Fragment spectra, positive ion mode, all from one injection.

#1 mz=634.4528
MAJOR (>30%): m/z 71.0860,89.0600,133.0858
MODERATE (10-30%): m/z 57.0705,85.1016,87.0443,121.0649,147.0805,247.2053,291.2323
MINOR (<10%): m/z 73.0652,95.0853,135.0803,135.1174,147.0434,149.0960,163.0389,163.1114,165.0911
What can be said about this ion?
Tentative: Nonoxynol-9 (C33H60O10, [M+NH4]+), CCCCCCCCCc1ccc(OCCOCCOCCOCCOCCOCCOCCOCCOCCO)cc1, or a close isomer. tR 388 s.
Annotated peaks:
- 57.0705 C4H9+
- 71.0860 C5H11+
- 85.1016 C6H13+
- 87.0443 C4H7O2+
- 89.0600 C4H9O2+
- 121.0649 C8H9O+
- 133.0858 C6H13O3+
- 135.0803 C9H11O+
- 147.0805 C10H11O+
- 149.0960 C10H13O+
- 163.1114 C11H15O+
- 165.0911 C10H13O2+
- 247.2053 C17H27O+
- 291.2323 C19H31O2+

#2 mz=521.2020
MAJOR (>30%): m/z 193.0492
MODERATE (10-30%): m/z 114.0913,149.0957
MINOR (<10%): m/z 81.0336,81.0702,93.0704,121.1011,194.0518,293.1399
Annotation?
Putatively cypellocarpin C (C26H32O11, [M+H]+): C1(O)C(Oc2cc(O)c3c(=O)cc(C)oc3c2)OC(COC(=O)C2=CCC(C(C)(C)O)CC2)C(O)C1O Isomers are not excluded. tR 182 s.
Annotated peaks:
- 93.0704 C7H9+
- 121.1011 C9H13+
- 149.0957 C10H13O+
- 193.0492 C10H9O4+

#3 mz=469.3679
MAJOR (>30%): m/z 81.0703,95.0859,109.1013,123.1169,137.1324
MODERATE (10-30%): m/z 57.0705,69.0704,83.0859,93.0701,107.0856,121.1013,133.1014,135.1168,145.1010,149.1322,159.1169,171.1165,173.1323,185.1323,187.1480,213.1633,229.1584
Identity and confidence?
Level 4: C31H48O3 | [M+H]+. tR 396 s.
Annotated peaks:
- 57.0705 C4H9+
- 69.0704 C5H9+
- 81.0703 C6H9+
- 83.0859 C6H11+
- 93.0701 C7H9+
- 95.0859 C7H11+
- 107.0856 C8H11+
- 109.1013 C8H13+
- 121.1013 C9H13+
- 123.1169 C9H15+
- 133.1014 C10H13+
- 135.1168 C10H15+
- 137.1324 C10H17+
- 145.1010 C11H13+
- 149.1322 C11H17+
- 159.1169 C12H15+
- 171.1165 C13H15+
- 173.1323 C13H17+
- 185.1323 C14H17+
- 187.1480 C14H19+
- 213.1633 C16H21+
- 229.1584 C16H21O+

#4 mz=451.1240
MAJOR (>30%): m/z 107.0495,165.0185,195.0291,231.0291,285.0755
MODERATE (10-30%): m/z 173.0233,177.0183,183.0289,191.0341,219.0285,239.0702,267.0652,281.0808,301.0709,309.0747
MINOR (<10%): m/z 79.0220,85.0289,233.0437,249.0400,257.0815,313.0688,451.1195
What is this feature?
[M+H]+ of C21H22O11; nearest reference O=C1c2c(cc(O)c(C3OC(CO)C(O)C(O)C3O)c2O)OC(c2ccc(O)cc2)C1O, or a close isomer. tR 77 s.
Annotated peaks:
- 107.0495 C7H7O+
- 165.0185 C8H5O4+
- 177.0183 C9H5O4+
- 183.0289 C8H7O5+
- 191.0341 C10H7O4+
- 195.0291 C9H7O5+
- 219.0285 C11H7O5+
- 231.0291 C12H7O5+
- 239.0702 C15H11O3+
- 249.0400 C12H9O6+
- 257.0815 C15H13O4+
- 267.0652 C16H11O4+
- 281.0808 C17H13O4+
- 285.0755 C16H13O5+
- 301.0709 C16H13O6+
- 451.1195 C21H23O11+ precursor

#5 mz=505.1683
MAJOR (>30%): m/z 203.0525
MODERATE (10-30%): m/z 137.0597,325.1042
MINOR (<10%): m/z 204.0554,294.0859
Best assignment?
Hovetrichoside A, C23H30O11, [M+Na]+, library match (level 2). SMILES c1c(C(CO)C(OC2OC(CO)C(O)C(O)C2O)c2ccc(O)c(OC)c2)ccc(O)c1OC No standard was run, so an isomer is possible. tR 81 s.
Annotated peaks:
- 137.0597 C8H9O2+
- 203.0525 C6H12NaO6+
- 325.1042 C17H18NaO5+

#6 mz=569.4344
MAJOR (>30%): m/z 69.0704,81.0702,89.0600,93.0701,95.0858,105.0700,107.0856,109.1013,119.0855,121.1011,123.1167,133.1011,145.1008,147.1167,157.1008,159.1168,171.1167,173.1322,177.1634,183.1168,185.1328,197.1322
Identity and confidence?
[M+H]+ of C40H56O2. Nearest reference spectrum Zeaxanthin, C1(C=CC(C)=CC=CC(C)=CC=CC=C(C)C=CC=C(C)C=CC2=C(C)CC(O)CC2(C)C)=C(C)CC(O)CC1(C)C; the fit is partial, so an isomer is as likely. tR 519 s.
Annotated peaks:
- 93.0701 C7H9+
- 95.0858 C7H11+
- 105.0700 C8H9+
- 107.0856 C8H11+
- 109.1013 C8H13+
- 119.0855 C9H11+
- 121.1011 C9H13+
- 133.1011 C10H13+
- 145.1008 C11H13+
- 147.1167 C11H15+
- 157.1008 C12H13+
- 159.1168 C12H15+
- 171.1167 C13H15+
- 173.1322 C13H17+
- 183.1168 C14H15+
- 185.1328 C14H17+
- 197.1322 C15H17+

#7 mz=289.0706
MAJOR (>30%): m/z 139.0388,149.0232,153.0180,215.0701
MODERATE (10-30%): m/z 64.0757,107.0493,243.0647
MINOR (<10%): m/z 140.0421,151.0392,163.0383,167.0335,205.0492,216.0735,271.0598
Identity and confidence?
Tentative: Dihydrokaempferol (C15H12O6, [M+H]+), O=C1c2c(O)cc(O)cc2OC(c2ccc(O)cc2)C1O, or a close isomer. tR 112 s.
Annotated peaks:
- 107.0493 C7H7O+
- 139.0388 C7H7O3+
- 149.0232 C8H5O3+
- 153.0180 C7H5O4+
- 163.0383 C9H7O3+
- 167.0335 C8H7O4+
- 215.0701 C13H11O3+ (C2H2O3 lost)
- 243.0647 C14H11O4+ (CH2O2 lost)
- 271.0598 C15H11O5+ (H2O lost)

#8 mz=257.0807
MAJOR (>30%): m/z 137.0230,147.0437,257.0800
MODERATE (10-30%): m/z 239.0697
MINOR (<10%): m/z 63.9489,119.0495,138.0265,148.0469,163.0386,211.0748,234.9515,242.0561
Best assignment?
C15H12O4, seen as [M+H]+. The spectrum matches isoliquiritigenin, c1c(O)ccc(C(=O)C=Cc2ccc(O)cc2)c1O (MSI level 2). Alternative with the same formula: Liquiritigenin (O=C1CC(c2ccc(O)cc2)Oc2cc(O)ccc21). tR 211 s.
Annotated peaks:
- 119.0495 C8H7O+
- 137.0230 C7H5O3+
- 147.0437 C9H7O2+
- 163.0386 C9H7O3+ (C6H6O lost)
- 211.0748 C14H11O2+ (CH2O2 lost)
- 239.0697 C15H11O3+ (H2O lost)
- 257.0800 C15H13O4+ precursor

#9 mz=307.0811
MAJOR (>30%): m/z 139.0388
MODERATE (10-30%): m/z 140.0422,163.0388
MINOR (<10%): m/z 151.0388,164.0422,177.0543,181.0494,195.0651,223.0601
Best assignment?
Neutral formula C15H14O7 ([M+H]+); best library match Epigallocatechin, SMILES Oc1cc(O)c2c(c1)OC(c1cc(O)c(O)c(O)c1)C(O)C2. tR 57 s.
Annotated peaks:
- 139.0388 C7H7O3+
- 151.0388 C8H7O3+
- 163.0388 C9H7O3+
- 177.0543 C10H9O3+
- 181.0494 C9H9O4+ (*C1Oc2cc(O)cc(O)c2CC1O)
- 195.0651 C10H11O4+
- 223.0601 C11H11O5+ (C4H4O2 lost)

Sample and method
Species: Euphorbiaceae
Acquired on: Q-Exactive Plus
Preparation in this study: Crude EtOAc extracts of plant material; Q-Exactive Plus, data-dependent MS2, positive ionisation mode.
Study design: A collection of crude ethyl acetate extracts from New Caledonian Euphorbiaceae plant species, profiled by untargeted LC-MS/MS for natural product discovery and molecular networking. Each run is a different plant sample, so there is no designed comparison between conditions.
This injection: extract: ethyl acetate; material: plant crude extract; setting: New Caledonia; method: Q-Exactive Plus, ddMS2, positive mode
Data set: New Caledonian Euphorbiaceae part1
